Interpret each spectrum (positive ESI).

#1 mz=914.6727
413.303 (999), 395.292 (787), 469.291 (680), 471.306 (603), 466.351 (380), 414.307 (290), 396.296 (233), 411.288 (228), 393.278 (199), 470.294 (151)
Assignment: C54H92NO10+; most likely C27H44O5 as [2M+NH4]+. No structure assigned. Likely class: Steroids and steroid derivatives. This ion alone may not settle the call. Elutes at 337 s.
Peak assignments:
393.278: C27H37O2+
395.292: C27H39O2+
411.288: C27H39O3+
413.303: C27H41O3+
469.291: C36H37+
471.306: C36H39+

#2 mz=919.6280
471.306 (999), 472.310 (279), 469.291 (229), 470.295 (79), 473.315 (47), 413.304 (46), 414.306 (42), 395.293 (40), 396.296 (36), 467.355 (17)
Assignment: Ion formula C54H88NaO10+; adduct and structure open. Likely class: Steroids and steroid derivatives. Elutes at 337 s.

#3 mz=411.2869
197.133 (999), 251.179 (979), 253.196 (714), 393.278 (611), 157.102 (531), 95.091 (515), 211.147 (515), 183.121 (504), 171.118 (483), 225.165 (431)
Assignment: Ion formula probably C27H39O3+. This ion alone may not settle the call. Elutes at 330 s.
Peak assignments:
157.102: C12H13+
171.118: C13H15+
197.133: C15H17+
225.165: C17H21+
251.179: C19H23+
253.196: C19H25+
393.278: C27H37O2+ (loss of H2O)

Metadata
Source given for the study: animalia
Instrument: maXis
Preparation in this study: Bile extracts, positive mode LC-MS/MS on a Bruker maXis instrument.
Material: bile
Method: positive mode LC-MS/MS, maXis
Project: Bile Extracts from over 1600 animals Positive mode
Keywords: Bile Acids, Animals, Bile Salts
